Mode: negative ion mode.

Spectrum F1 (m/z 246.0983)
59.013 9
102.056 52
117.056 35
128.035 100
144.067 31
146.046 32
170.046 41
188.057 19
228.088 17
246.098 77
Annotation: Ion C10H16NO6-, likely [M-H]- of C10H17NO6; structure open. Class: Carboxylic acids and derivatives.
Chance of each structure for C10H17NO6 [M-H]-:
2-[(3-hydroxy-3-methylbutanoyl)amino]pentanedioic acid, CC(C)(O)CC(=O)NC(CCC(=O)O)C(=O)O 0.27
3-hydroxypentanoyl glutamic acid, CCC(O)CC(=O)NC(CCC(=O)O)C(=O)O (in silico) 0.07
not listed 0.66
Fragment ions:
246.098 C10H16NO6- (precursor)
228.088 C10H14NO5- (H2O lost)
188.057 C7H10NO5- (C3H6O lost)
170.046 C7H8NO4- (C3H8O2 lost)
146.046 C5H8NO4- (C5H8O2 lost)
144.067 C6H10NO3- (C4H6O3 lost)
128.035 C5H6NO3- (C5H10O3 lost)
117.056 C5H9O3- (C5H7NO3 lost)
102.056 C4H8NO2- (C6H8O4 lost)
59.013 C2H3O2- (C8H13NO4 lost)

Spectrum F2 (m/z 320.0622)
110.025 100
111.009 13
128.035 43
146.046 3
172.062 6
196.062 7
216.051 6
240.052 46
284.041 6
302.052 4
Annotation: Ion C11H14NO10-, likely [M-H]- of C11H15NO10; structure open. Class: Carboxylic acids and derivatives.
Chance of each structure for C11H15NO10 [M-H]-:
O=C(O)CCC(NC(=O)CC(O)(CC(=O)O)C(=O)O)C(=O)O 0.47
O=C(O)CCC(NC(=O)C(O)(CC(=O)O)CC(=O)O)C(=O)O 0.30
not listed 0.23
Fragment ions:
284.041 C11H10NO8- (2 H2O lost)
240.052 C10H10NO6- (CH4O4 lost)
216.051 C8H10NO6- (C3H4O4 lost)
196.062 C9H10NO4- (C2H4O6 lost)
172.062 C7H10NO4- (C4H4O6 lost)
128.035 C5H6NO3- (C6H8O7 lost)
111.009 C5H3O3-
110.025 C5H4NO2-

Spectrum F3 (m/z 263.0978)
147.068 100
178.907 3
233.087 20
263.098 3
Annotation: Ion C12H15N4OS-, likely [M-H]- of C12H16N4OS; structure open.
Fragment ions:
263.098 C12H15N4OS- (precursor)
233.087 C11H13N4S- (CH2O lost)
147.068 C7H7N4- (C5H8OS lost)

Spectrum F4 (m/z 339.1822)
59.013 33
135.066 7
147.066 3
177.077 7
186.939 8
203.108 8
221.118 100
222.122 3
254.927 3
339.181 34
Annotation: Ion C18H27O6-, likely [M-H]- of C18H28O6; structure open.
Chance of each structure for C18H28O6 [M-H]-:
CC(C)(C)c1cc(CCC(=O)OCC(CO)(CO)CO)ccc1O (in silico) 0.20
not listed 0.80
Fragment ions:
339.181 C18H27O6- (precursor)
221.118 C13H17O3- (C5H10O3 lost)
203.108 C13H15O2- (C5H12O4 lost)
177.077 C7H13O5- (C11H14O lost)
135.066 C5H11O4-
59.013 C2H3O2-

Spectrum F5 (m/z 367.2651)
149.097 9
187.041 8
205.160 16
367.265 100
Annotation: Ion C25H35O2-, likely [M-H]- of C25H36O2; structure open. Class: Benzene and substituted derivatives.
Chance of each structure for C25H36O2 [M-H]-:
CCc1cc(Cc2cc(C(C)(C)C)cc(C(C)(C)C)c2O)cc(CC)c1O 0.33
CC(C)(C)c1cc(Cc2cccc(C(C)(C)C)c2O)c(O)c(C(C)(C)C)c1 0.28
CC(C)(C)c1cccc(Cc2cc(C(C)(C)C)c(O)c(C(C)(C)C)c2)c1O 0.08
not listed 0.31
Fragment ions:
367.265 C25H35O2- (precursor)
205.160 C14H21O- (C11H14O lost)
149.097 C10H13O-

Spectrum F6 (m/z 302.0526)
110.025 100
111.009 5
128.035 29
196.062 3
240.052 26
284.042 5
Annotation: Ion C11H12NO9-, likely [M-H]- of C11H13NO9; structure open. Class: Carboxylic acids and derivatives.
Chance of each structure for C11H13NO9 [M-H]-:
O=C(O)CCC(C(=O)O)N1C(=O)CC(O)(CC(=O)O)C1=O 0.12
O=C(O)C=C(CC(=O)NC(CCC(=O)O)C(=O)O)C(=O)O (in silico) 0.11
not listed 0.77
Fragment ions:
284.042 C11H10NO8- (H2O lost)
240.052 C10H10NO6- (CH2O3 lost)
128.035 C5H6NO3- (C6H6O6 lost)
111.009 C5H3O3- (C6H9NO6 lost)
110.025 C5H4NO2- (C6H8O7 lost)

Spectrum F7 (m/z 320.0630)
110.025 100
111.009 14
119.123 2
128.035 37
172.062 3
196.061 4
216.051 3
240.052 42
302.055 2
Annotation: Ion C11H14NO10-, likely [M-H]- of C11H15NO10; structure open. Class: Carboxylic acids and derivatives.
Chance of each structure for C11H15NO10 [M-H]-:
O=C(O)CCC(NC(=O)CC(O)(CC(=O)O)C(=O)O)C(=O)O 0.47
O=C(O)CCC(NC(=O)C(O)(CC(=O)O)CC(=O)O)C(=O)O 0.30
not listed 0.23
Fragment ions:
240.052 C10H10NO6- (CH4O4 lost)
196.061 C9H10NO4- (C2H4O6 lost)
128.035 C5H6NO3- (C6H8O7 lost)
111.009 C5H3O3-
110.025 C5H4NO2-

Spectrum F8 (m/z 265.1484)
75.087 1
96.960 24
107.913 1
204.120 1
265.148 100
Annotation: Ion C12H25O4S-, likely [M-H]- of C12H26O4S; structure open. Class: Organic sulfuric acids and derivatives.
Chance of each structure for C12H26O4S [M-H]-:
Dodecyl sulfate, CCCCCCCCCCCCOS(=O)(=O)O 0.30
dodecan-5-yl hydrogen sulfate, CCCCCCCC(CCCC)OS(=O)(=O)O 0.04
dodecan-4-yl hydrogen sulfate, CCCCCCCCC(CCC)OS(=O)(=O)O 0.04
dodecan-6-yl hydrogen sulfate, CCCCCCC(CCCCC)OS(=O)(=O)O 0.03
not listed 0.59
Fragment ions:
265.148 C12H25O4S- (precursor)
96.960 HO4S- (C12H24 lost)

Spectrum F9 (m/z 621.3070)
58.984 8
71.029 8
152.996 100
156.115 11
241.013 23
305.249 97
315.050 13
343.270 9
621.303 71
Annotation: Level 3: LPI 20:3 | C29H51O12P | [M-H]-.
Fragment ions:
621.303 C29H50O12P- (precursor)
315.050 C9H16O10P-
305.249 C20H33O2-
241.013 C6H10O8P-
152.996 C3H6O5P-

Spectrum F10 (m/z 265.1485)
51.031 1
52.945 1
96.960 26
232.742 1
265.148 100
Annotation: Ion C12H25O4S-, likely [M-H]- of C12H26O4S; structure open. Class: Organic sulfuric acids and derivatives.
Chance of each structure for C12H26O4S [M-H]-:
Dodecyl sulfate, CCCCCCCCCCCCOS(=O)(=O)O 0.30
dodecan-5-yl hydrogen sulfate, CCCCCCCC(CCCC)OS(=O)(=O)O 0.04
dodecan-4-yl hydrogen sulfate, CCCCCCCCC(CCC)OS(=O)(=O)O 0.03
not listed 0.63
Fragment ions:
265.148 C12H25O4S- (precursor)
96.960 HO4S- (C12H24 lost)

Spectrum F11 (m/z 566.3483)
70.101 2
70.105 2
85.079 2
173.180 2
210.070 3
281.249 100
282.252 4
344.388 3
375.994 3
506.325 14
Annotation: LPC 18:1, C26H52NO7P, [M+HCOO]-; lysophosphatidylcholine by its class-specific fragments.
Fragment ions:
506.325 C25H49NO7P- (C2H4O2 lost)
281.249 C18H33O2-

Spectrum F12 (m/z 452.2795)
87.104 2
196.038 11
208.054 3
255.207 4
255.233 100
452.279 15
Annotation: lysophosphatidylethanolamine; LPE 16:0; C21H44NO7P; [M-H]-.
Fragment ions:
452.279 C21H43NO7P- (precursor)
255.233 C16H31O2- (C5H12NO5P lost)
196.038 C5H11NO5P-

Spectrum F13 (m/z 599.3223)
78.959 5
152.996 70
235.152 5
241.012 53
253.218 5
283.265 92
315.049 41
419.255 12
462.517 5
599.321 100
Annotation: Level 3: LPI 18:0 | C27H53O12P | [M-H]-. Branching and the place of the chain on the backbone are not determined.
Fragment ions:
599.321 C27H52O12P- (precursor)
315.049 C9H16O10P-
283.265 C18H35O2-
253.218 C16H29O2-
241.012 C6H10O8P-
152.996 C3H6O5P-
78.959 O3P-

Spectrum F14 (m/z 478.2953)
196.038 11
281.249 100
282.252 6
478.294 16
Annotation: LPE 18:1, C23H46NO7P, [M-H]-; lysophosphatidylethanolamine by its class-specific fragments. The chain is known only by its carbons and double bonds.
Fragment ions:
478.294 C23H45NO7P- (precursor)
281.249 C18H33O2- (C5H12NO5P lost)
196.038 C5H11NO5P-

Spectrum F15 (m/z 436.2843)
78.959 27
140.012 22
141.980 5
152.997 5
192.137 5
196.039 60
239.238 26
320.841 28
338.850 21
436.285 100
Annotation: Ion formula C21H43NO6P-; adduct and structure open. Class: Glycerophospholipids.
Fragment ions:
436.285 C21H43NO6P- (precursor)
239.238 C16H31O- (C5H12NO5P lost)
196.039 C5H11NO5P-
140.012 C2H7NO4P-
78.959 O3P-

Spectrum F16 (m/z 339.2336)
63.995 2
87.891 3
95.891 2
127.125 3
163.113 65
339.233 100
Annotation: Ion C23H31O2-, likely [M-H]- of C23H32O2; structure open. Class: Benzene and substituted derivatives.
Chance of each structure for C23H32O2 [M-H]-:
2,2`-Methylenebis(6-tert-butyl-p-cresol), Cc1cc(Cc2cc(C)cc(C(C)(C)C)c2O)c(O)c(C(C)(C)C)c1 0.44
Cc1cc(O)c(C(C)(C)C)cc1Cc1cc(C(C)(C)C)c(O)cc1C 0.05
Cc1ccc(Cc2ccc(C)c(C(C)(C)C)c2O)c(O)c1C(C)(C)C 0.05
not listed 0.46
Fragment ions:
339.233 C23H31O2- (precursor)
163.113 C11H15O- (C12H16O lost)

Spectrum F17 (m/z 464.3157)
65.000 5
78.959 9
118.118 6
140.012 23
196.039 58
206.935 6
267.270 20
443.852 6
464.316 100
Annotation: Ion formula C23H47NO6P-; adduct and structure open. Class: Glycerophospholipids.
Fragment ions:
464.316 C23H47NO6P- (precursor)
267.270 C18H35O- (C5H12NO5P lost)
196.039 C5H11NO5P-
140.012 C2H7NO4P-
78.959 O3P-

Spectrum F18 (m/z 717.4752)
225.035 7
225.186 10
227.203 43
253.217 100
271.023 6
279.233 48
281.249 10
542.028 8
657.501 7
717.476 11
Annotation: Ion C38H70O10P-, likely [M-H]- of C38H71O10P; structure open. Class: Glycerophospholipids.
Fragment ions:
717.476 C38H70O10P- (precursor)
281.249 C18H33O2-
279.233 C18H31O2-
271.023 C7H12O9P-
253.217 C16H29O2-
227.203 C14H27O2-
225.186 C14H25O2-

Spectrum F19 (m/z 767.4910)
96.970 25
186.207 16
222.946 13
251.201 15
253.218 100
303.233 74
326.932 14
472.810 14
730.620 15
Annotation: Best ion formula, uncertain: C42H72O10P-.
Fragment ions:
303.233 C20H31O2-
253.218 C16H29O2-
251.201 C16H27O2-
96.970 H2O4P-

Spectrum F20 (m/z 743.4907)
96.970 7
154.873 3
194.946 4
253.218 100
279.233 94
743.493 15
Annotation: Best ion formula, uncertain: C40H72O10P-.
Fragment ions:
743.493 C40H72O10P- (precursor)
279.233 C18H31O2-
253.218 C16H29O2-
96.970 H2O4P-

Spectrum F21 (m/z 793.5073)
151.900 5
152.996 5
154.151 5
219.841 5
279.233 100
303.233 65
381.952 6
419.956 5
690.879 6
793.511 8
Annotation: phosphatidylglycerol (or its isomer BMP); PG 18:2_20:4; C44H75O10P; [M-H]-. Chain lengths come from the fragments; sn-positions and double-bond positions are open.
Fragment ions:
793.511 C44H74O10P- (precursor)
303.233 C20H31O2-
279.233 C18H31O2-
152.996 C3H6O5P-

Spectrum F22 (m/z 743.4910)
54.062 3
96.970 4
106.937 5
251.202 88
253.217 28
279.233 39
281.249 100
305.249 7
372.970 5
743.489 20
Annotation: Ion C40H72O10P-, likely [M-H]- of C40H73O10P; structure open. Class: Glycerophospholipids.
Fragment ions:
743.489 C40H72O10P- (precursor)
305.249 C20H33O2-
281.249 C18H33O2-
279.233 C18H31O2-
253.217 C16H29O2-
251.202 C16H27O2-
96.970 H2O4P-

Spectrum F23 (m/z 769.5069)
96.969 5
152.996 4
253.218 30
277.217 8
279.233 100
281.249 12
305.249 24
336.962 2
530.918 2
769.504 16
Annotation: PG 18:2_18:2, C42H75O10P, [M-H]-; phosphatidylglycerol (or its isomer BMP) by its class-specific fragments. Double-bond positions are not determined.
Fragment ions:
769.504 C42H74O10P- (precursor)
305.249 C20H33O2-
281.249 C18H33O2-
279.233 C18H31O2-
277.217 C18H29O2-
253.218 C16H29O2-
96.969 H2O4P-

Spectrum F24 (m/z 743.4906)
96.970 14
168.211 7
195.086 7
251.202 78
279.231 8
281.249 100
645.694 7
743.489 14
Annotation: Ion C40H72O10P-, likely [M-H]- of C40H73O10P; structure open. Class: Glycerophospholipids.
Fragment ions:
743.489 C40H72O10P- (precursor)
281.249 C18H33O2-
251.202 C16H27O2-
96.970 H2O4P-

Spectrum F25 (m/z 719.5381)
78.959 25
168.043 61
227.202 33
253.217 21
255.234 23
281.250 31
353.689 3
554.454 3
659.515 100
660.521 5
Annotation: sphingomyelin; SM 32:1;O2; C37H75N2O6P; [M+HCOO]-.
Fragment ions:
659.515 C36H72N2O6P- (C2H4O2 lost)
281.250 C18H33O2-
255.234 C16H31O2-
253.217 C16H29O2-
227.202 C14H27O2-
168.043 C4H11NO4P-
78.959 O3P-

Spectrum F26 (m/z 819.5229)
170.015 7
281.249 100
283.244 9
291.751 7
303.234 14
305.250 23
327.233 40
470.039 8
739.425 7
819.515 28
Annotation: Ion C46H76O10P-, likely [M-H]- of C46H77O10P; structure open. Class: Glycerophospholipids.
Fragment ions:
819.515 C46H76O10P- (precursor)
327.233 C22H31O2-
305.250 C20H33O2-
303.234 C20H31O2-
283.244 C21H31-
281.249 C18H33O2-

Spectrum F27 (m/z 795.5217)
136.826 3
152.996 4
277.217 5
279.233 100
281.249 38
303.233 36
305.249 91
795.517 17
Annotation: Fragments are those of a phosphatidylglycerol (or its isomer BMP). Mass fits PG 38:5, C44H77O10P, as [M-H]-. Sum composition; the individual chains are not resolved.
Fragment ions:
795.517 C44H76O10P- (precursor)
305.249 C20H33O2-
303.233 C20H31O2-
281.249 C18H33O2-
279.233 C18H31O2-
277.217 C18H29O2-
152.996 C3H6O5P-

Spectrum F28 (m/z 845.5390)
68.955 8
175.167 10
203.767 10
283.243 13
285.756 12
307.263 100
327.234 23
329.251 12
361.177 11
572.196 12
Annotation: Ion C48H78O10P-, likely [M-H]- of C48H79O10P; structure open. Class: Glycerophospholipids.
Fragment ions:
327.234 C22H31O2-
307.263 C20H35O2-
283.243 C21H31-

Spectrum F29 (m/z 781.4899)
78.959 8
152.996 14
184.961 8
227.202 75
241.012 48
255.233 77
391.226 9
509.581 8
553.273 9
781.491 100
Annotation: [M-H]- of PI 14:0_16:0, C39H75O13P (rule-based lipid annotation).
Fragment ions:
781.491 C39H74O13P- (precursor)
391.226 C19H36O6P-
255.233 C16H31O2-
241.012 C6H10O8P-
227.202 C14H27O2-
152.996 C3H6O5P-
78.959 O3P-

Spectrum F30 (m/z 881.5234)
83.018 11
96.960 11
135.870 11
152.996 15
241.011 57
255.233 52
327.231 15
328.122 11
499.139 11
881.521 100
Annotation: Ion C47H78O13P-, likely [M-H]- of C47H79O13P; structure open. Class: Glycerophospholipids.
Fragment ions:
881.521 C47H78O13P- (precursor)
499.139 C22H28O11P-
327.231 C15H36O5P-
255.233 C16H31O2-
241.011 C6H10O8P-
152.996 C3H6O5P-

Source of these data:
Organism: Homo sapiens
MS platform: Thermo Q Exactive Orbitrap
Method: negative polarity, reversed-phase C18
Extract: butanol-methanol (1:1)
Material: LNCaP AI cells
Strain: LNCaP AI
Run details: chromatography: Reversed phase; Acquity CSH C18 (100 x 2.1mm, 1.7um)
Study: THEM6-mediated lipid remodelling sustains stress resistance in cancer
